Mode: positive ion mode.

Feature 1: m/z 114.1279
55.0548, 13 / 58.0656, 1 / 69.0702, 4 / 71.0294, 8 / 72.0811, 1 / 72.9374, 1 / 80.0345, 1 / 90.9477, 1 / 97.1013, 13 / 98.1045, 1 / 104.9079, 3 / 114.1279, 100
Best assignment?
Ion formula C7H16N+; adduct and structure open. Eluted at 0.5 min.
Peak assignments: 55.0548 = C4H7+ | 58.0656 = C3H8N+ | 69.0702 = C5H9+ | 72.0811 = C4H10N+ | 97.1013 = C7H13+ | 114.1279 = C7H16N+ (precursor)

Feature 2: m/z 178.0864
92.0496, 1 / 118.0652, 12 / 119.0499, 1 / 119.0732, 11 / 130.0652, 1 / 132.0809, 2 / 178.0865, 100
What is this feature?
Ion C10H12NO2+, likely [M+H]+ of C10H11NO2; structure open. Eluted at 0.5 min.
Peak assignments: 92.0496 = C6H6N+ | 118.0652 = C8H8N+ | 119.0499 = C8H7O+ | 119.0732 = C8H9N+• | 130.0652 = C9H8N+ | 132.0809 = C9H10N+ | 178.0865 = C10H12NO2+ (precursor)
Candidates for C10H11NO2 [M+H]+, with the chance of each: 5-pyridin-3-ylpent-4-enoic acid, O=C(O)CCC=Cc1cccnc1: 18% | not listed: 82%

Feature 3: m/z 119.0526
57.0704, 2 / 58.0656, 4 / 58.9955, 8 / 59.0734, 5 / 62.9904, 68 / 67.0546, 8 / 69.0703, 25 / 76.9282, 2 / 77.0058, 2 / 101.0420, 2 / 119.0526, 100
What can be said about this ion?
Ion C5H11OS+, likely [M+H]+ of C5H10OS; structure open. Eluted at 0.6 min.
Peak assignments: 58.9955 = C2H3S+ | 62.9904 = CH3OS+ | 67.0546 = C5H7+ | 69.0703 = C5H9+ | 119.0526 = C5H11OS+ (precursor)
Candidates for C5H10OS [M+H]+, with the chance of each: 3-methyl-1-sulfinylbutane, CC(C)CC=S=O: 41% | 1-sulfinylpentane, CCCCC=[S+][O-] (in silico): 6% | 2-methyl-1-sulfinylbutane, CCC(C)C=S=O: 5% | not listed: 48%

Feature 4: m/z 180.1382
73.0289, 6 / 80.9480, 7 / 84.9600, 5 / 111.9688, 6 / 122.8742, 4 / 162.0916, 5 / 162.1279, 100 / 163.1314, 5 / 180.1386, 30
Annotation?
Ion formula C11H18NO+; adduct and structure open. Eluted at 0.6 min.
Peak assignments: 162.1279 = C11H16N+ | 180.1386 = C11H18NO+ (precursor)

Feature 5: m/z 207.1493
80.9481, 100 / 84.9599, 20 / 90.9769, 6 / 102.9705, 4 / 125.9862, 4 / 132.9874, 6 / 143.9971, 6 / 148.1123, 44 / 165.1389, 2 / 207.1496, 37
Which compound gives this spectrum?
Unassigned. Eluted at 0.8 min.

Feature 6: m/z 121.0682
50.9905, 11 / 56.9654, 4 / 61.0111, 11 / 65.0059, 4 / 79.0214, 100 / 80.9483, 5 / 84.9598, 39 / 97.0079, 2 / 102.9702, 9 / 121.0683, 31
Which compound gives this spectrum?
Ion C5H13OS+, likely [M+H]+ of C5H12OS; structure open. Eluted at 0.9 min.
Peak assignments: 50.9905 = H3OS+ | 61.0111 = C2H5S+ | 65.0059 = CH5OS+ | 79.0214 = C2H7OS+ | 121.0683 = C5H13OS+ (precursor)

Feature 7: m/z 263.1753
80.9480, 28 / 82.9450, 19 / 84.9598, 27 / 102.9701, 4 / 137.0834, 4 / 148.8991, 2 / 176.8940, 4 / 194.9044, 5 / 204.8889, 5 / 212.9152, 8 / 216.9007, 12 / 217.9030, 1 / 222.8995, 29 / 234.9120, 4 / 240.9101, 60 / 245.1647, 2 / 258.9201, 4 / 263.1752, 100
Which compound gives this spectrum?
Not annotated. Eluted at 1.2 min.

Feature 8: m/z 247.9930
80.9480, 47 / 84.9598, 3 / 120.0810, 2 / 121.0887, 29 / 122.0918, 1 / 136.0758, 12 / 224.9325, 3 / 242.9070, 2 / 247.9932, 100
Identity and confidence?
Not annotated. Eluted at 1.6 min.

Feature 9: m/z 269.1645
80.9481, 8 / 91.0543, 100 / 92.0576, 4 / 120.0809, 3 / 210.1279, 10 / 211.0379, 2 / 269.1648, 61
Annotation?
Ion formula C17H21N2O+; adduct and structure open. Eluted at 1.7 min.
Peak assignments: 91.0543 = C7H7+ | 210.1279 = C15H16N+ | 269.1648 = C17H21N2O+ (precursor)

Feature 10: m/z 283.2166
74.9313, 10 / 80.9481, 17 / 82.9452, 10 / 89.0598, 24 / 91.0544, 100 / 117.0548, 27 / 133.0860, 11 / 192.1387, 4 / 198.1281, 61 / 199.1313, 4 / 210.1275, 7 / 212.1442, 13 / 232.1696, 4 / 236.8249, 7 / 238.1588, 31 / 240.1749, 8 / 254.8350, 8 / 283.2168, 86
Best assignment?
Ion formula C19H27N2+; adduct and structure open. Eluted at 1.7 min.
Peak assignments: 91.0544 = C7H7+ | 198.1281 = C14H16N+ | 210.1275 = C15H16N+ | 212.1442 = C15H18N+ | 238.1588 = C17H20N+ | 240.1749 = C17H22N+ | 283.2168 = C19H27N2+ (precursor)

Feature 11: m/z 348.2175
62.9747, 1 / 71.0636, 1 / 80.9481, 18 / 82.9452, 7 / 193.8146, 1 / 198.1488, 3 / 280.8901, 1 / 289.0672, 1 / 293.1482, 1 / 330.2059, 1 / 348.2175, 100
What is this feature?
Not annotated. Eluted at 1.7 min.

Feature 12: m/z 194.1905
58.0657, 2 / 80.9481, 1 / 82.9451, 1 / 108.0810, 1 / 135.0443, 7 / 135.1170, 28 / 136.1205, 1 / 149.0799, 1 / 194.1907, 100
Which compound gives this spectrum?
Ion formula C13H24N+; adduct and structure open. Eluted at 1.8 min.
Peak assignments: 58.0657 = C3H8N+ | 135.1170 = C10H15+ | 194.1907 = C13H24N+ (precursor)

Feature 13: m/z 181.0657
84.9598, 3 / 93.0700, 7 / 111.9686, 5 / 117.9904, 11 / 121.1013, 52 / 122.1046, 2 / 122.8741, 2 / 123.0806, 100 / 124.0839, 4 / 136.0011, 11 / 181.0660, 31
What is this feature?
Ion formula C8H14NaOS+; adduct and structure open. Another ion of the same compound would help confirm this. Eluted at 1.9 min.
Peak assignments: 93.0700 = C7H9+ | 123.0806 = C8H11O+ | 181.0660 = C8H14NaOS+ (precursor)

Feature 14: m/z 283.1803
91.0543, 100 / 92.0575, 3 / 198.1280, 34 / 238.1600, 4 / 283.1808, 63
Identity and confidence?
Ion formula C18H23N2O+; adduct and structure open. Eluted at 1.9 min.
Peak assignments: 91.0543 = C7H7+ | 198.1280 = C14H16N+ | 283.1808 = C18H23N2O+ (precursor)

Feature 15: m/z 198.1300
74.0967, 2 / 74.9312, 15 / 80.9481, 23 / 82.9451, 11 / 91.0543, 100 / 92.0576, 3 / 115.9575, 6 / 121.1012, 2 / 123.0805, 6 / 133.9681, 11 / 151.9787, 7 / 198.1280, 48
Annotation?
Ion formula C14H16N+; adduct and structure open. Eluted at 1.9 min.
Peak assignments: 91.0543 = C7H7+ | 198.1280 = C14H16N+ (precursor)

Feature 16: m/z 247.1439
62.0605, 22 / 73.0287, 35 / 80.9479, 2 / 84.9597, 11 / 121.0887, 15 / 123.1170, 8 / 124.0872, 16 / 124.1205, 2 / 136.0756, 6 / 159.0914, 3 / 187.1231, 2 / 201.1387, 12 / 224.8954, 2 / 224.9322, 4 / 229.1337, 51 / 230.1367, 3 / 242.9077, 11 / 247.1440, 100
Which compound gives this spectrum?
Ion formula C14H19N2O2+; adduct and structure open. Eluted at 2.0 min.
Peak assignments: 62.0605 = C2H8NO+ | 73.0287 = C3H5O2+ | 121.0887 = C8H11N+• | 123.1170 = C9H15+ | 136.0756 = C8H10NO+ | 159.0914 = C10H11N2+ | 201.1387 = C13H17N2+ | 229.1337 = C14H17N2O+ | 247.1440 = C14H19N2O2+ (precursor)

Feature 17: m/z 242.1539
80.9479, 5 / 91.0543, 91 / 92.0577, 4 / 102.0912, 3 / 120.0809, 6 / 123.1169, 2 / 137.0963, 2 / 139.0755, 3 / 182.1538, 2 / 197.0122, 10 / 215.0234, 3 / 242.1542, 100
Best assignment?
Ion formula C16H20NO+; adduct and structure open. Likely class: Benzene and substituted derivatives. Eluted at 2.1 min.
Peak assignments: 91.0543 = C7H7+ | 120.0809 = C8H10N+ | 242.1542 = C16H20NO+ (precursor)

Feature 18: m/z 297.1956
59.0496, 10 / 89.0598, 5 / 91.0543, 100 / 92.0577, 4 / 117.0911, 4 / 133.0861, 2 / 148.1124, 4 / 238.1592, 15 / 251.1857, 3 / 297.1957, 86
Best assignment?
Ion formula C19H25N2O+; adduct and structure open. Eluted at 2.1 min.
Peak assignments: 59.0496 = C3H7O+ | 91.0543 = C7H7+ | 238.1592 = C17H20N+ | 297.1957 = C19H25N2O+ (precursor)

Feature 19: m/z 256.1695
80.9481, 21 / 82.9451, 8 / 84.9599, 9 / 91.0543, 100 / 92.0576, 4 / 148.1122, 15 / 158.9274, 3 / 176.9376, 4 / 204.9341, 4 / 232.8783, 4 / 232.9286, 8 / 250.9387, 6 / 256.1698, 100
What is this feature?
Ion formula C17H22NO+; adduct and structure open. Likely class: Benzene and substituted derivatives. Eluted at 2.2 min.
Peak assignments: 91.0543 = C7H7+ | 148.1122 = C10H14N+ | 256.1698 = C17H22NO+ (precursor)

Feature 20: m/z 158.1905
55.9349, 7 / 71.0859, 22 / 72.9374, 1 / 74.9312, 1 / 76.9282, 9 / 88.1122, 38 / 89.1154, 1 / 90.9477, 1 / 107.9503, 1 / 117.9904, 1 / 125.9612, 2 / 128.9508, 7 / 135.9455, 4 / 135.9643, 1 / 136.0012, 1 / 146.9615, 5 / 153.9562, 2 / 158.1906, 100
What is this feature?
Ion formula C10H24N+; adduct and structure open. Likely class: Organonitrogen compounds. Eluted at 2.2 min.
Peak assignments: 71.0859 = C5H11+ | 88.1122 = C5H14N+ | 158.1906 = C10H24N+ (precursor)

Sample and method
Source given for the study: environmental samples
Acquired on: Q Exactive
Preparation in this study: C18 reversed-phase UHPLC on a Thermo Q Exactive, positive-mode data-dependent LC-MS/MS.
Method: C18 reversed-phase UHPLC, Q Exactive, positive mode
Dataset: EMP 500 Metabolomics
Tags: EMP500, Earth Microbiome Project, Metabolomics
